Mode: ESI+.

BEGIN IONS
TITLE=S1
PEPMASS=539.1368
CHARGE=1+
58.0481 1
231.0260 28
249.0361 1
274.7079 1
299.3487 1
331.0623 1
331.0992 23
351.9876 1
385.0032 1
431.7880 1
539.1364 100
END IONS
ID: Composition C22H28NaO14+; not identified further. Elutes at 4.0 min.
Fragment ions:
- 231.0260 C10H8NaO5+
- 249.0361 C10H10NaO6+
- 331.0992 C12H20NaO9+
- 385.0032 C14H9O13+ (loss of C8H19NaO)
- 539.1364 precursor
Chance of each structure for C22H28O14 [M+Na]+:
- Cc1cc(=O)c2c(O)c(O)c(OC3OC(COC4OC(C)C(O)C(O)C4O)C(O)C(O)C3O)cc2o1 (0.10)
- COc1cc(O)c2c(=O)c(OC3OC(COC4OC(C)C(O)C(O)C4O)C(O)C(O)C3O)coc2c1 (0.05)
- not listed (0.85)

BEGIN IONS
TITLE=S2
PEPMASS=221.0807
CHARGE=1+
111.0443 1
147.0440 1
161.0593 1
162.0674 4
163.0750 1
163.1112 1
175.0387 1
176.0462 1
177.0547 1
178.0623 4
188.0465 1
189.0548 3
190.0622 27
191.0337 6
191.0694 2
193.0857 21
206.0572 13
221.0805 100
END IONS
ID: Level 2: 3,4,5-Trimethoxycinnamic acid | C12H14O5 | [M+H-H2O]+ | COc1cc(C=CC(=O)O)cc(OC)c1OC. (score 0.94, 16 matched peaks). Elutes at 6.8 min.
Fragment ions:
- 147.0440 C9H7O2+ coumaroyl acylium
- 161.0593 C10H9O2+ (loss of C2H4O2)
- 162.0674 C10H10O2+•
- 163.0750 C10H11O2+ (loss of C2H2O2)
- 175.0387 C10H7O3+ (loss of C2H6O)
- 177.0547 C10H9O3+ feruloyl acylium
- 178.0623 C10H10O3+•
- 189.0548 C11H9O3+ (loss of CH4O)
- 190.0622 C11H10O3+•
- 191.0337 C10H7O4+ (loss of C2H6)
- 191.0694 C11H11O3+ (loss of CH2O)
- 193.0857 C11H13O3+ (loss of CO)
- 206.0572 C11H10O4+•
- 221.0805 precursor

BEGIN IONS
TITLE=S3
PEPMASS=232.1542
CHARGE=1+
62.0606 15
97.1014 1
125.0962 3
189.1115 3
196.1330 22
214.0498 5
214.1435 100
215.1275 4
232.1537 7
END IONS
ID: Composition C11H22NO4+; not identified further. Elutes at 5.9 min.
Fragment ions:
- 62.0606 C2H8NO+ (loss of C9H14O3)
- 196.1330 C11H18NO2+ (loss of 2 H2O)
- 214.1435 C11H20NO3+ (loss of H2O)
- 215.1275 C11H19O4+ (loss of NH3)
- 232.1537 precursor

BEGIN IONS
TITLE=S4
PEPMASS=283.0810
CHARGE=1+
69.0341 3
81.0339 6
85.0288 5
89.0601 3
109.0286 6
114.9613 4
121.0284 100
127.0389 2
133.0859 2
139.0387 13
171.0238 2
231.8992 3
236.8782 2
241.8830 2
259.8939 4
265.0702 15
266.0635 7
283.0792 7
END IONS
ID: Composition C13H15O7+; not identified further. Elutes at 6.1 min.
Fragment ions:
- 81.0339 C5H5O+
- 85.0288 C4H5O2+ (loss of C9H10O5)
- 109.0286 C6H5O2+ (loss of C7H10O5)
- 121.0284 C7H5O2+ (loss of C6H10O5)
- 139.0387 C7H7O3+ (loss of C6H8O4)
- 265.0702 C13H13O6+ (loss of H2O)
- 283.0792 precursor

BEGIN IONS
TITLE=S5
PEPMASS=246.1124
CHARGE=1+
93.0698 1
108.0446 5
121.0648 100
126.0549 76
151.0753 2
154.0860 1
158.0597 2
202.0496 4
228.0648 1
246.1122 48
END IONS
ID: Ion formula probably C14H16NO3+. Elutes at 1.8 min.
Fragment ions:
- 108.0446 C6H6NO+ (loss of C8H10O2)
- 121.0648 C8H9O+ (loss of C6H7NO2)
- 126.0549 C6H8NO2+ (loss of C8H8O)
- 246.1122 precursor

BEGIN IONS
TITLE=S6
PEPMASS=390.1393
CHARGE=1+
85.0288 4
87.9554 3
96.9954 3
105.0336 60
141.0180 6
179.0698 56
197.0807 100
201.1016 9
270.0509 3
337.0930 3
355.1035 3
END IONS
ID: Ion C16H24NO10+, likely [M+NH4]+ of C16H20O10; structure open. Elutes at 5.9 min.
Fragment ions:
- 85.0288 C4H5O2+
- 105.0336 C7H5O+
- 141.0180 C6H5O4+
- 179.0698 C10H11O3+
- 197.0807 C10H13O4+ (loss of C6H11NO6)
Chance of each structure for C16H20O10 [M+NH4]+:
- O=C(OCC(O)COC1OC(C(=O)O)C(O)C(O)C1O)c1ccccc1 (0.30)
- O=C(OCC(CO)OC1OC(C(=O)O)C(O)C(O)C1O)c1ccccc1 (in silico) (0.09)
- not listed (0.61)

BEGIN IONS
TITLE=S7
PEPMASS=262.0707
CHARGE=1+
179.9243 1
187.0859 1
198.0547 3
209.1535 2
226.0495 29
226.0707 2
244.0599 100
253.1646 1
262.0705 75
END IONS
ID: Ion C13H12NO5+, likely [M+H]+ of C13H11NO5; structure open. Elutes at 3.5 min.
Fragment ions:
- 226.0495 C13H8NO3+ (loss of 2 H2O)
- 244.0599 C13H10NO4+ (loss of H2O)
- 262.0705 precursor
Chance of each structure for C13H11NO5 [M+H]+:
- O=Cc1ccc(CO)n1-c1ccc(O)c(C(=O)O)c1 (0.12)
- Oxolinic acid, CCn1cc(C(=O)O)c(=O)c2cc3c(cc21)OCO3 (0.03)
- not listed (0.85)

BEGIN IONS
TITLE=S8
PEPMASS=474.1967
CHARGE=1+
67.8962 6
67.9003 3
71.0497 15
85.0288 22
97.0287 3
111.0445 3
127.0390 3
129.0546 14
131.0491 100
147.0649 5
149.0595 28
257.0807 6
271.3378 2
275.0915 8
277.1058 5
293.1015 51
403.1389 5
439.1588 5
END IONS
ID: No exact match. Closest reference: Teucardoside, CC1=CC(=O)C2(OC3OC(C)C(O)C(O)C3O)C=COC(OC3OC(CO)C(O)C(O)C3O)C12 ([M+NH4]+ 508.2025), shifted by -34.0055 (-H2O2). Likely C21H28O11, observed as [M+NH4]+. Probably H2O2 fewer; the site is not known. The formula is firmer than the structure. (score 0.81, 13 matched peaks). Elutes at 6.7 min.
Fragment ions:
- 71.0497 C4H7O+
- 85.0288 C4H5O2+
- 111.0445 C6H7O2+
- 127.0390 C6H7O3+
- 129.0546 C6H9O3+
- 131.0491 C9H7O+
- 147.0649 C6H11O4+
- 149.0595 C9H9O2+
- 293.1015 C15H17O6+ (loss of C6H15NO5)

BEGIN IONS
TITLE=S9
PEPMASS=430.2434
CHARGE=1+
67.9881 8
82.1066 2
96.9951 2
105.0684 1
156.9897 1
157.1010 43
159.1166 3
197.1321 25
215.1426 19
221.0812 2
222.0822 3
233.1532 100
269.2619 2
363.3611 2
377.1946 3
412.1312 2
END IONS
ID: Ion C21H36NO8+, likely [M+NH4]+ of C21H32O8; structure open. Elutes at 7.0 min.
Fragment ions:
- 157.1010 C12H13+
- 197.1321 C15H17+
- 215.1426 C15H19O+
- 233.1532 C15H21O2+ (loss of C6H15NO6)

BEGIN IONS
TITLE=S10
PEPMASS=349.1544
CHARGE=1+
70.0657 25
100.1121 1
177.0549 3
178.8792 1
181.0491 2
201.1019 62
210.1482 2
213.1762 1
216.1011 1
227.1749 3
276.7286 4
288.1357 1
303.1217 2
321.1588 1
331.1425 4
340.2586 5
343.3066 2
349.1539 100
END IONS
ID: Composition C21H21N2O3+; not identified further. Elutes at 6.9 min.
Fragment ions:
- 70.0657 C4H8N+
- 177.0549 C10H9O3+ (loss of C11H12N2)
- 201.1019 C12H13N2O+ (loss of C9H8O2)
- 349.1539 precursor

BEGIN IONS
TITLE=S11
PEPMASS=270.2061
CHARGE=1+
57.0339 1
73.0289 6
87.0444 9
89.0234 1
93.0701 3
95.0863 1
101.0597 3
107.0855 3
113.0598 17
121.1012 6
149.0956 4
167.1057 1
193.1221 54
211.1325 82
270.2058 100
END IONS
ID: Ion C15H28NO3+, likely [M]+ of C15H28NO3; structure open. Elutes at 6.2 min.
Fragment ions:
- 73.0289 C3H5O2+ (loss of C12H23NO)
- 87.0444 C4H7O2+ (loss of C11H21NO)
- 113.0598 C6H9O2+ (loss of C9H19NO)
- 121.1012 C9H13+ (loss of C6H15NO3)
- 193.1221 C12H17O2+ (loss of C3H11NO)
- 211.1325 C12H19O3+ (loss of C3H9N)
- 270.2058 precursor

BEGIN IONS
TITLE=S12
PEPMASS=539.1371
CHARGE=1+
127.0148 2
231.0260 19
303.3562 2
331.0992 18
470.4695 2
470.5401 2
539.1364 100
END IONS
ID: Composition C22H28NaO14+; not identified further. Elutes at 4.3 min.
Fragment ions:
- 127.0148 C7H4NaO+
- 231.0260 C10H8NaO5+
- 331.0992 C12H20NaO9+
- 539.1364 precursor
Chance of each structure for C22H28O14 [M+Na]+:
- Cc1cc(=O)c2c(O)c(O)c(OC3OC(COC4OC(C)C(O)C(O)C4O)C(O)C(O)C3O)cc2o1 (0.43)
- COc1cc(O)c2c(=O)c(OC3OC(COC4OC(C)C(O)C(O)C4O)C(O)C(O)C3O)coc2c1 (0.17)
- not listed (0.40)

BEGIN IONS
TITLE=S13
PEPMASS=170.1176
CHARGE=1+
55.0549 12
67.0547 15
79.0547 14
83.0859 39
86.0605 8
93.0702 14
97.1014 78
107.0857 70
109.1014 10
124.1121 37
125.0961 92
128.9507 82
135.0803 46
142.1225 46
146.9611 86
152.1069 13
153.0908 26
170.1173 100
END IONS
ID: Composition C9H16NO2+; not identified further. Elutes at 5.9 min.
Fragment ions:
- 55.0549 C4H7+ (loss of C5H9NO2)
- 67.0547 C5H7+ (loss of C4H9NO2)
- 79.0547 C6H7+ (loss of C3H9NO2)
- 83.0859 C6H11+ (loss of C3H5NO2)
- 86.0605 C4H8NO+ (loss of C5H8O)
- 93.0702 C7H9+ (loss of C2H7NO2)
- 97.1014 C7H13+ (loss of C2H3NO2)
- 107.0857 C8H11+ (loss of CH5NO2)
- 109.1014 C8H13+ (loss of CH3NO2)
- 124.1121 C8H14N+ (loss of CH2O2)
- 125.0961 C8H13O+ (loss of CH3NO)
- 135.0803 C9H11O+ (loss of H2O + NH3)
- 142.1225 C8H16NO+ (loss of CO)
- 152.1069 C9H14NO+ (loss of H2O)
- 153.0908 C9H13O2+ (loss of NH3)
- 170.1173 precursor

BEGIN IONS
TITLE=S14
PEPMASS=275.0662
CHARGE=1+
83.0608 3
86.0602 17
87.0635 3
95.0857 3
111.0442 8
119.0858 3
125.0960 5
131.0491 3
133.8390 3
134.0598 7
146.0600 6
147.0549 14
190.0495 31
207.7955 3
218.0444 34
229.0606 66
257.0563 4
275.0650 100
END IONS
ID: Composition C13H11N2O5+; not identified further. Elutes at 6.9 min.
Fragment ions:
- 111.0442 C6H7O2+ (loss of C7H4N2O3)
- 131.0491 C9H7O+ (loss of C4H4N2O4)
- 134.0598 C8H8NO+ (loss of C5H3NO4)
- 146.0600 C9H8NO+ (loss of C4H3NO4)
- 147.0549 C8H7N2O+ (loss of C5H4O4)
- 190.0495 C10H8NO3+ (loss of C3H3NO2)
- 218.0444 C11H8NO4+ (loss of C2H3NO)
- 229.0606 C12H9N2O3+ (loss of CH2O2)
- 257.0563 C13H9N2O4+ (loss of H2O)
- 275.0650 precursor
Chance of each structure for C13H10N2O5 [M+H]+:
- O=C(O)CNC(=O)c1nccc2cc3c(cc12)OCO3 (0.10)
- O=C(O)CNC(=O)c1nc2ccccc2cc1C(=O)O (in silico) (0.07)
- not listed (0.83)

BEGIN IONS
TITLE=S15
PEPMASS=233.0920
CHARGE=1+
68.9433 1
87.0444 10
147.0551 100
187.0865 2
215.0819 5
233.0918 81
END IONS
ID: Ion C12H13N2O3+, likely [M+H]+ of C12H12N2O3; structure open. Elutes at 6.6 min.
Fragment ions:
- 87.0444 C4H7O2+ (loss of C8H6N2O)
- 147.0551 C8H7N2O+ (loss of C4H6O2)
- 215.0819 C12H11N2O2+ (loss of H2O)
- 233.0918 precursor
Chance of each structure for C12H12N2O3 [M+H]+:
- Oxabetrinil, N#CC(=NOCC1OCCO1)c1ccccc1 (0.42)
- 2-(4-oxoquinazolin-3-yl)butanoic acid, CCC(C(=O)O)n1cnc2ccccc2c1=O (0.04)
- not listed (0.54)

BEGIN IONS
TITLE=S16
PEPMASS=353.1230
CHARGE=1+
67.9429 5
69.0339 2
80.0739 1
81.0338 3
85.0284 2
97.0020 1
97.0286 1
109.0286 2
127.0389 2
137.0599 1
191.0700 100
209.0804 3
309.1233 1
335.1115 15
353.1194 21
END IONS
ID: Level 3: related to the [M+H-H2O]+ ion of Glucopyranose, 1-O-[(2E)-3-(2-hydroxyphenyl)-1-oxo-2-propen-1-yl]-, O=C(C=Cc1ccccc1O)OC1OC(CO)C(O)C(O)C1O, with +C2H4O (+44.0262 Da). That gives C17H21O8+. The link is tentative. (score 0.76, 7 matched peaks). Elutes at 6.7 min.
Fragment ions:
- 69.0339 C4H5O+
- 81.0338 C5H5O+
- 85.0284 C4H5O2+
- 109.0286 C6H5O2+
- 191.0700 C11H11O3+ (loss of C6H10O5)
- 209.0804 C11H13O4+ (loss of C6H8O4)
- 335.1115 C17H19O7+ (loss of H2O)
- 353.1194 precursor

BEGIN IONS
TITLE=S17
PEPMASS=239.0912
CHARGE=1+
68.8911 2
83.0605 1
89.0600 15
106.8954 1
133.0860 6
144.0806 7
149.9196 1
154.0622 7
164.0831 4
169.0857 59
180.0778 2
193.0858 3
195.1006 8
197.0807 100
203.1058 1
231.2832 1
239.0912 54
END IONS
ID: Composition C12H15O5+; not identified further. Elutes at 6.1 min.
Fragment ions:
- 89.0600 C4H9O2+ (loss of C8H6O3)
- 169.0857 C9H13O3+ (loss of C3H2O2)
- 195.1006 C11H15O3+ (loss of CO2)
- 197.0807 C10H13O4+ (loss of C2H2O)
- 239.0912 precursor

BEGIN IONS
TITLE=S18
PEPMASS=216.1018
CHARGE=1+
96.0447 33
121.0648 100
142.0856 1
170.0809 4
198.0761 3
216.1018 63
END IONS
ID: Ion C13H14NO2+, likely [M+H]+ of C13H13NO2; structure open. Elutes at 1.7 min.
Fragment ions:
- 96.0447 C5H6NO+ (loss of C8H8O)
- 121.0648 C8H9O+ (loss of C5H5NO)
- 216.1018 precursor

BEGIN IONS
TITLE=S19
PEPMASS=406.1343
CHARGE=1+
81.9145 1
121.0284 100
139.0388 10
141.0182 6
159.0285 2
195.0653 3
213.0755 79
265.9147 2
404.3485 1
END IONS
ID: Ion C16H24NO11+, likely [M+NH4]+ of C16H20O11; structure open. Class: Organooxygen compounds. Elutes at 6.4 min.
Fragment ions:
- 121.0284 C7H5O2+
- 139.0388 C7H7O3+
- 141.0182 C6H5O4+
- 213.0755 C10H13O5+ (loss of C6H11NO6)

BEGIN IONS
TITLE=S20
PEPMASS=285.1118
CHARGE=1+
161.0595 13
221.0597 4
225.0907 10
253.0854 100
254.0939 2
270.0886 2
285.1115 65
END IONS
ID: Composition C17H17O4+; not identified further. Elutes at 6.4 min.
Fragment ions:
- 161.0595 C10H9O2+ (loss of C7H8O2)
- 221.0597 C15H9O2+ (loss of C2H8O2)
- 225.0907 C15H13O2+ (loss of C2H4O2)
- 253.0854 C16H13O3+ (loss of CH4O)
- 285.1115 precursor

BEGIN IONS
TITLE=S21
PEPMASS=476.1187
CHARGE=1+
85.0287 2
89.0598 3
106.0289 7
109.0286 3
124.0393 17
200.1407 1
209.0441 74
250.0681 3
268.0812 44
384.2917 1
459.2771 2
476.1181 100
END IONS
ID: Formula only (level 4): ion C22H22NO11+; adduct uncertain. Elutes at 6.1 min.
Fragment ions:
- 209.0441 C10H9O5+
- 268.0812 C12H14NO6+
- 476.1181 precursor

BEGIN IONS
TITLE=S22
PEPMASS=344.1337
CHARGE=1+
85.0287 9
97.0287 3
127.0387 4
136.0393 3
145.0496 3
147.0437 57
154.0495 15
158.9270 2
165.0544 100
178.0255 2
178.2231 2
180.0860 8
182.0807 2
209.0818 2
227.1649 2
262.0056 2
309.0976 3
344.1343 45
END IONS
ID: Ion C15H22NO8+, likely [M+NH4]+ of C15H18O8; structure open. Elutes at 3.1 min.
Fragment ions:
- 85.0287 C4H5O2+
- 127.0387 C6H7O3+
- 147.0437 C9H7O2+ (loss of C6H15NO6)
- 154.0495 C7H8NO3+ (loss of C8H14O5)
- 165.0544 C9H9O3+ (loss of C6H13NO5)
- 180.0860 C6H14NO5+ (loss of C9H8O3)
- 344.1343 precursor
Chance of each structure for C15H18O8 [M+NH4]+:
- O=C(O)C=Cc1ccc(OC2OC(CO)C(O)C(O)C2O)cc1 (0.30)
- Coumaroyl Hexoside, O=C(C=Cc1ccc(O)cc1)OC1OC(CO)C(O)C(O)C1O (0.08)
- O=C(O)C=Cc1ccccc1OC1OC(CO)C(O)C(O)C1O (0.05)
- not listed (0.57)

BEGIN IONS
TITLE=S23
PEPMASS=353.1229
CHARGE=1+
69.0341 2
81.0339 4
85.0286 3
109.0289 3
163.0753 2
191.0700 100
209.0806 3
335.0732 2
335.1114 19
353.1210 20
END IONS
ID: Composition C17H21O8+; not identified further. Elutes at 6.2 min.
Fragment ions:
- 81.0339 C5H5O+
- 191.0700 C11H11O3+ (loss of C6H10O5)
- 353.1210 precursor

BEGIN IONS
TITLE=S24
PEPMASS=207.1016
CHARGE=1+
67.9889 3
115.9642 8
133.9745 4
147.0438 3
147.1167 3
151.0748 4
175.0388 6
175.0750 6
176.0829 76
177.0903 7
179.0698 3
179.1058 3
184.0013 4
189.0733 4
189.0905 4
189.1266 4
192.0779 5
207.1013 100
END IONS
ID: Composition C12H15O3+; not identified further. Elutes at 7.0 min.
Fragment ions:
- 147.0438 C9H7O2+ (loss of C3H8O)
- 151.0748 C9H11O2+ (loss of C3H4O)
- 175.0750 C11H11O2+ (loss of CH4O)
- 176.0829 C11H12O2+•
- 177.0903 C11H13O2+ (loss of CH2O)
- 179.1058 C11H15O2+ (loss of CO)
- 189.0905 C12H13O2+ (loss of H2O)
- 207.1013 precursor

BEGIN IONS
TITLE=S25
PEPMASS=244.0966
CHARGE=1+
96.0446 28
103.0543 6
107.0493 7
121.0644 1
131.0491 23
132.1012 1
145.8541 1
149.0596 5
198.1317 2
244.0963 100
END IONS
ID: Composition C14H14NO3+; not identified further. Elutes at 4.8 min.
Fragment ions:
- 96.0446 C5H6NO+ (loss of C9H8O2)
- 103.0543 C8H7+ (loss of C6H7NO3)
- 107.0493 C7H7O+ (loss of C7H7NO2)
- 131.0491 C9H7O+ (loss of C5H7NO2)
- 149.0596 C9H9O2+ (loss of C5H5NO)
- 244.0963 precursor
Chance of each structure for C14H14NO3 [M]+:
- 2-(3-hydroxypyridin-1-ium-1-yl)-3-phenylpropanoate, O=C(O)C(Cc1ccccc1)[n+]1cccc(O)c1 (0.30)
- not listed (0.70)

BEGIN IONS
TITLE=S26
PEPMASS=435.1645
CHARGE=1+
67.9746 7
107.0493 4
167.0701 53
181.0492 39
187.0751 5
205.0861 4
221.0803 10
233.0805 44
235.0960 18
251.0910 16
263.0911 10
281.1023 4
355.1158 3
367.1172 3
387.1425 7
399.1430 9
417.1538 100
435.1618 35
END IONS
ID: Composition C22H27O9+; not identified further. Elutes at 6.7 min.
Fragment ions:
- 107.0493 C7H7O+
- 167.0701 C9H11O3+
- 181.0492 C9H9O4+
- 187.0751 C12H11O2+
- 205.0861 C12H13O3+
- 221.0803 C12H13O4+
- 233.0805 C13H13O4+
- 235.0960 C13H15O4+
- 251.0910 C13H15O5+ (loss of C9H12O4)
- 263.0911 C14H15O5+ (loss of C8H12O4)
- 281.1023 C14H17O6+ (loss of C8H10O3)
- 399.1430 C22H23O7+ (loss of 2 H2O)
- 417.1538 C22H25O8+ (loss of H2O)
- 435.1618 precursor

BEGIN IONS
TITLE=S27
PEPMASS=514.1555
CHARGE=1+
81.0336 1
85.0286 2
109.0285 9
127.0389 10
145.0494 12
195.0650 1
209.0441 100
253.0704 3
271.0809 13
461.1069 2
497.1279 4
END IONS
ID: Ion C22H28NO13+, likely [M+NH4]+ of C22H24O13; structure open. Elutes at 6.5 min.
Fragment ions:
- 109.0285 C6H5O2+
- 127.0389 C6H7O3+
- 145.0494 C6H9O4+
- 209.0441 C10H9O5+
- 271.0809 C12H15O7+
- 497.1279 C22H25O13+ (loss of NH3)

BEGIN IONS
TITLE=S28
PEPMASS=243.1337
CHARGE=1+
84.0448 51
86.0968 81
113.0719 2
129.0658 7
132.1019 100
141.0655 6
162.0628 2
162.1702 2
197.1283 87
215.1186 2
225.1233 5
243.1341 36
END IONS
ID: Ion C11H19N2O4+, likely [M+H]+ of C11H18N2O4; structure open. Class: Carboxylic acids and derivatives. Elutes at 5.4 min.
Fragment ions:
- 84.0448 C4H6NO+ (loss of C7H13NO3)
- 86.0968 C5H12N+ (loss of C6H7NO4)
- 129.0658 C5H9N2O2+ (loss of C6H10O2)
- 132.1019 C6H14NO2+ (loss of C5H5NO2)
- 141.0655 C6H9N2O2+ (loss of C5H10O2)
- 197.1283 C10H17N2O2+ (loss of CH2O2)
- 225.1233 C11H17N2O3+ (loss of H2O)
- 243.1341 precursor
Chance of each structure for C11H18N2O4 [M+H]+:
- 3-(5-butan-2-yl-3,6-dioxopiperazin-2-yl)propanoic acid, CCC(C)C1NC(=O)C(CCC(=O)O)NC1=O (0.05)
- PyroglutamylIsoleucine, CCC(C)C(NC(=O)C1CCC(=O)N1)C(=O)O (0.05)
- Pyroglutamylleucine, CC(C)CC(NC(=O)C1CCC(=O)N1)C(=O)O (0.05)
- not listed (0.85)

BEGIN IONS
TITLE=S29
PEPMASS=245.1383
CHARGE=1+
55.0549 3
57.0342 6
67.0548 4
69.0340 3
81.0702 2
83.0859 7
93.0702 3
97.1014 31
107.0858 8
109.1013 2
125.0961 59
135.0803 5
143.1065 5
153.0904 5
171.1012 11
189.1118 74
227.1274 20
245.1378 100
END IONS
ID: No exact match. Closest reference: Diethyl 2-methyl-3-oxosuccinate, CCOC(=O)C(=O)C(C)C(=O)OCC ([M+H]+ 203.0914), shifted by +42.0470 (+C3H6). Formula C12H20O5, [M+H]+. The scaffold is a hypothesis. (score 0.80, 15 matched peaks). Elutes at 6.7 min.
Fragment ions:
- 55.0549 C4H7+ (loss of C8H14O5)
- 57.0342 C3H5O+ (loss of C9H16O4)
- 67.0548 C5H7+ (loss of C7H14O5)
- 69.0340 C4H5O+ (loss of C8H16O4)
- 81.0702 C6H9+ (loss of C6H12O5)
- 83.0859 C6H11+ (loss of C6H10O5)
- 93.0702 C7H9+ (loss of C5H12O5)
- 97.1014 C7H13+ (loss of C5H8O5)
- 107.0858 C8H11+ (loss of C4H10O5)
- 109.1013 C8H13+ (loss of C4H8O5)
- 125.0961 C8H13O+ (loss of C4H8O4)
- 135.0803 C9H11O+ (loss of C3H10O4)
- 153.0904 C9H13O2+ (loss of C3H8O3)
- 171.1012 C9H15O3+ (loss of C3H6O2)
- 189.1118 C9H17O4+ (loss of C3H4O)
- 245.1378 precursor

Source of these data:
Species: Solanum
MS platform: Q Exactive Plus
Preparation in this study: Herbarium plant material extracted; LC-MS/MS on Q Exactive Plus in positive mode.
Method: positive mode, Q Exactive Plus
Material: herbarium plant specimen
Project: RFA Herbarium Solanum samples 2018
Tags: Solanum, Herbarium
